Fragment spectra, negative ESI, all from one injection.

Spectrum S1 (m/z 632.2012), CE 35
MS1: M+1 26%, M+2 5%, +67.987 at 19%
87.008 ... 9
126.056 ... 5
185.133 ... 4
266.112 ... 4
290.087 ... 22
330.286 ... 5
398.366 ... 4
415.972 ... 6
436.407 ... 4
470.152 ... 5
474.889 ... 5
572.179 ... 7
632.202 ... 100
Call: Composition C23H38NO19-; not identified further. Estimated probability 0.94. RT = 1.5 min.
Peak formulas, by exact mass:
  87.008: C3H3O3-
  126.056: C6H8NO2-
  185.133: C14H17-
  290.087: C11H16NO8-
  470.152: C17H28NO14-
  572.179: C21H34NO17- (loss of C2H4O2)
  632.202: C23H38NO19- precursor

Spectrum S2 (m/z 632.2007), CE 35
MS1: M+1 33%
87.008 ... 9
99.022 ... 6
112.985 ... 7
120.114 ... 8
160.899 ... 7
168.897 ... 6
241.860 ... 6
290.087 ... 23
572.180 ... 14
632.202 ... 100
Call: Composition C23H38NO19-; not identified further. Estimated probability 0.99. RT = 1.6 min.
Peak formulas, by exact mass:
  87.008: C3H3O3-
  290.087: C11H16NO8-
  572.180: C21H34NO17- (loss of C2H4O2)
  632.202: C23H38NO19- precursor

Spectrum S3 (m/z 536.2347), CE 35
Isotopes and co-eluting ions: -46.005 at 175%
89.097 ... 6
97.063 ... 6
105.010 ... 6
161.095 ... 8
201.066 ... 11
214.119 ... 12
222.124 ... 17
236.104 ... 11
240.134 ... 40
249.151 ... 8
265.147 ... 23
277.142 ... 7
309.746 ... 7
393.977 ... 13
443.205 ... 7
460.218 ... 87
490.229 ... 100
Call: Composition C24H34N5O9-; not identified further. Estimated probability 0.96. RT = 1.7 min.
Peak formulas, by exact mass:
  89.097: C5H13O-
  201.066: C11H9N2O2-
  214.119: C9H16N3O3-
  222.124: C11H16N3O2-
  236.104: C11H14N3O3-
  240.134: C11H18N3O3-
  460.218: C22H30N5O6- (loss of C2H4O3)
  490.229: C23H32N5O7- (loss of CH2O2)

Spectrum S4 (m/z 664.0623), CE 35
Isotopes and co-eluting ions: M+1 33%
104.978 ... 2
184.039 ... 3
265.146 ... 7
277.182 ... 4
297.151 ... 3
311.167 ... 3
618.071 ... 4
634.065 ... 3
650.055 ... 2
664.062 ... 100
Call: No confident match or formula. RT = 1.8 min

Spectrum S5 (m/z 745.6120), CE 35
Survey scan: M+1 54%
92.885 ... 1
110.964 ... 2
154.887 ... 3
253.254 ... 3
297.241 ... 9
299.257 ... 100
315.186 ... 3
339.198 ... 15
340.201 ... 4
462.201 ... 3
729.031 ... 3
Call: Precursor ion composition C43H86O7P-; no structure assigned. RT = 2.0 min.
Peak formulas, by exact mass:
  297.241: C18H33O3-
  299.257: C18H35O3-

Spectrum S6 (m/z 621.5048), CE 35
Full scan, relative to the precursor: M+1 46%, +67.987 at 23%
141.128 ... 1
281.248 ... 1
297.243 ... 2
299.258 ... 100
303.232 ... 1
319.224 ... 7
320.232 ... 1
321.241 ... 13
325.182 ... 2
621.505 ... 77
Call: Composition C36H70NaO6-; not identified further. Another ion of the same compound would help confirm this. Estimated probability 0.97. RT = 2.0 min.
Peak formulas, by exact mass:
  299.258: C18H35O3-
  621.505: C36H70NaO6- precursor

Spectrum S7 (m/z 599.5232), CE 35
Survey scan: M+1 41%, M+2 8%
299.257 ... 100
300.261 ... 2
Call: Composition C36H71O6-; not identified further. Estimated probability 0.99. RT = 2.1 min.
Peak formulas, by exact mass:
  299.257: C18H35O3-

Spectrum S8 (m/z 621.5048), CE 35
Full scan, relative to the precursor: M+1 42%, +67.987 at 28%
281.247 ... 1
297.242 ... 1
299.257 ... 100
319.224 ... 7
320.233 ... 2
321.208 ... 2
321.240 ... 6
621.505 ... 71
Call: Composition C36H70NaO6-; not identified further. Another ion of the same compound would help confirm this. Estimated probability 0.97. RT = 2.1 min.
Peak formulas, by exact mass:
  299.257: C18H35O3-
  621.505: C36H70NaO6- precursor

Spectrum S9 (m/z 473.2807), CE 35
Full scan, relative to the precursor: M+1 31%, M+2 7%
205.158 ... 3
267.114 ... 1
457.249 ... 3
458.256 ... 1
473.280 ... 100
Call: Composition C28H42O4P-; not identified further. Estimated probability 0.99. RT = 2.1 min.
Peak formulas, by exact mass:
  205.158: C14H21O-
  267.114: C14H20O3P-
  457.249: C27H38O4P- (loss of CH4)
  473.280: C28H42O4P- precursor

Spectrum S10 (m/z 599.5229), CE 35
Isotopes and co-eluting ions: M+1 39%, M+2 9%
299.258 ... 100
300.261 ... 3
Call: Composition C36H71O6-; not identified further. Class: Fatty Acyls. Estimated probability 0.99. RT = 2.2 min.
Peak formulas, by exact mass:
  299.258: C18H35O3-

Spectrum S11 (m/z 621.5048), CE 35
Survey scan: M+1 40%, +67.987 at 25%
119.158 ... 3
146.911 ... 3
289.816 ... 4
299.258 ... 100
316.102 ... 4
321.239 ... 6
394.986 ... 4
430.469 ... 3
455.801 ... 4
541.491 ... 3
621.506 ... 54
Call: Composition C36H70NaO6-; not identified further. Another ion of the same compound would help confirm this. Estimated probability 0.97. RT = 2.2 min.
Peak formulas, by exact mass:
  299.258: C18H35O3-
  321.239: C18H34NaO3-
  621.506: C36H70NaO6- precursor

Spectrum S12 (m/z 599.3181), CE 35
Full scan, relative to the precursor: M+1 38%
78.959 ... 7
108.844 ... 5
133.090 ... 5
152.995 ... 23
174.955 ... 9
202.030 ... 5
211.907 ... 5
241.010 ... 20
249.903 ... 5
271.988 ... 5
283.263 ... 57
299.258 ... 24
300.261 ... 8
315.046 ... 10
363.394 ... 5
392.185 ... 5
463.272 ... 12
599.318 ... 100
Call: [M-H]- of LPI 18:0, C27H53O12P (rule-based lipid annotation). The spectrum gives chain length, not branching or attachment site. RT = 2.2 min.
Peak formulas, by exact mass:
  78.959: O3P-
  152.995: C3H6O5P-
  241.010: C6H10O8P-
  283.263: C18H35O2-
  299.258: C18H35O3-
  463.272: C26H39O7-
  599.318: C27H52O12P- precursor

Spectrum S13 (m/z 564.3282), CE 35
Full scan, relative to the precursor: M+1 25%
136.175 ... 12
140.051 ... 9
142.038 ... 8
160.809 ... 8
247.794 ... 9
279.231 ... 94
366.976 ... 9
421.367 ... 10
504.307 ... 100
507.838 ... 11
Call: LPC 18:2, C26H50NO7P, [M+HCOO]-; lysophosphatidylcholine by its class-specific fragments. The chain is known only by its carbons and double bonds. RT = 2.3 min.
Peak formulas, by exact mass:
  140.051: C10H6N-
  279.231: C18H31O2-
  504.307: C25H47NO7P- (loss of C2H4O2)

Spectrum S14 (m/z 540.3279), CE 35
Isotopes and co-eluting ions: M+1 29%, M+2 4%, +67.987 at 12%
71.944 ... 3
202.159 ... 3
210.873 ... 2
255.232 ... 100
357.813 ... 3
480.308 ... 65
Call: LPC 16:0, C24H50NO7P, [M+HCOO]-; lysophosphatidylcholine by its class-specific fragments. RT = 2.3 min.
Peak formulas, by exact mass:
  255.232: C16H31O2-
  480.308: C23H47NO7P- (loss of C2H4O2)

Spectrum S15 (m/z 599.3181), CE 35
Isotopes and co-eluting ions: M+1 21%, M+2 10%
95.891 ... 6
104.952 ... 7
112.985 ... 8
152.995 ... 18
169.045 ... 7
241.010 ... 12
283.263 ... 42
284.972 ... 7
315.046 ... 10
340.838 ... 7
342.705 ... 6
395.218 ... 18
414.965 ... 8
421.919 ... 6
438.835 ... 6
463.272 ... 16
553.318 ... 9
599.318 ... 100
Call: Lipid: LPI 18:0 (C27H53O12P, [M-H]-). Branching and the place of the chain on the backbone are not determined. RT = 2.3 min.
Peak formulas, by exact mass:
  152.995: C3H6O5P-
  241.010: C6H10O8P-
  283.263: C18H35O2-
  395.218: C18H36O7P-
  463.272: C26H39O7-
  599.318: C27H52O12P- precursor

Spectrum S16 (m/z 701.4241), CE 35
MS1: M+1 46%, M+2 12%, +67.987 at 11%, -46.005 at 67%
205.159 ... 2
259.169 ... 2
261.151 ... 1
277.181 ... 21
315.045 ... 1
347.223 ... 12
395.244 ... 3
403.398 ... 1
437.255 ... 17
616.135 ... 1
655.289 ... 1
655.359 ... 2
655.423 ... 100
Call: Composition C40H61O10-; not identified further. Estimated probability 0.98. RT = 2.4 min.
Peak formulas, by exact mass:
  277.181: C17H25O3-
  347.223: C21H31O4-
  437.255: C24H37O7-
  655.423: C39H59O8- (loss of CH2O2)

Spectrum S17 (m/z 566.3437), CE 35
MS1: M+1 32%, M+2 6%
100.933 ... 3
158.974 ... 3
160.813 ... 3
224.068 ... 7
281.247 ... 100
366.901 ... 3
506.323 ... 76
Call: lysophosphatidylcholine; LPC 18:1; C26H52NO7P; [M+HCOO]-. RT = 2.4 min.
Peak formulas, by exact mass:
  224.068: C7H15NO5P-
  281.247: C18H33O2-
  506.323: C25H49NO7P- (loss of C2H4O2)

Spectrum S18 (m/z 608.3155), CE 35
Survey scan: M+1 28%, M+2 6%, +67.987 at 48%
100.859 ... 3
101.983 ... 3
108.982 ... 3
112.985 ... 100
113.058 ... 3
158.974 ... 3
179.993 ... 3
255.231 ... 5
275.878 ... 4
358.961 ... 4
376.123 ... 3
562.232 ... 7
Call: Composition C26H52NNaO11P-; not identified further. Another ion of the same compound would help confirm this. Estimated probability 0.96. RT = 2.4 min.
Peak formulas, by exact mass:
  112.985: C2H2NaO4-
  255.231: C16H31O2-

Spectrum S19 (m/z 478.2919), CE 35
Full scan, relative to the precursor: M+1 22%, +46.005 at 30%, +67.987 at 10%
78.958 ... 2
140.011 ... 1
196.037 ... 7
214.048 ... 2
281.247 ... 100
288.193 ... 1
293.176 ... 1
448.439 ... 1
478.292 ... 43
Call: Lipid: LPE 18:1 (C23H46NO7P, [M-H]-). RT = 2.5 min.
Peak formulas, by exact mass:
  196.037: C5H11NO5P-
  281.247: C18H33O2-
  478.292: C23H45NO7P- precursor

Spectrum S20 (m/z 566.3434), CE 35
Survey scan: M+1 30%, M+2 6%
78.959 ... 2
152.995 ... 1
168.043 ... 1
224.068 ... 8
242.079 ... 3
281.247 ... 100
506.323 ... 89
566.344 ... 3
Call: Lipid: LPC 18:1 (C26H52NO7P, [M+HCOO]-). The chain is known only by its carbons and double bonds. RT = 2.5 min.
Peak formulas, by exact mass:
  224.068: C7H15NO5P-
  281.247: C18H33O2-
  506.323: C25H49NO7P- (loss of C2H4O2)
  566.344: C27H53NO9P- precursor

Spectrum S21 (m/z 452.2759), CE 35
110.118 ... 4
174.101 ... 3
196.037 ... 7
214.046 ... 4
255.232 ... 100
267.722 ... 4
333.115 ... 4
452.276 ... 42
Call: Composition C21H43NO7P-; not identified further. Class: Glycerophospholipids. Estimated probability 0.92. RT = 2.5 min.
Peak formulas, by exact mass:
  196.037: C5H11NO5P-
  255.232: C16H31O2-
  452.276: C21H43NO7P- precursor

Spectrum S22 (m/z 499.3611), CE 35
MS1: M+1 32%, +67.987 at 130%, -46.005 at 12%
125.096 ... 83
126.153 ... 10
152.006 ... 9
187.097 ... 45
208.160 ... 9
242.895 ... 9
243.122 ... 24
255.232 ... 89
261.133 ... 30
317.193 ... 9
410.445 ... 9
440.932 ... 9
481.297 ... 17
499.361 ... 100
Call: Composition C28H51O7-; not identified further. Class: Glycerolipids. Estimated probability 1.00. RT = 2.5 min.
Peak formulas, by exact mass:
  125.096: C8H13O-
  187.097: C9H15O4-
  243.122: C12H19O5-
  255.232: C16H31O2-
  261.133: C12H21O6-
  317.193: C16H29O6-
  499.361: C28H51O7- precursor

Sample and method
Organism: Homo sapiens
Instrument: Obitrap ID-X Tribrid
Material: tibial bone
Time: 2-10 days (fresh, pre-placement)
Method: HILIC, negative ESI, metabolomics
Decomposition stage: Fresh
Clinical group: deceased body donor
Dataset: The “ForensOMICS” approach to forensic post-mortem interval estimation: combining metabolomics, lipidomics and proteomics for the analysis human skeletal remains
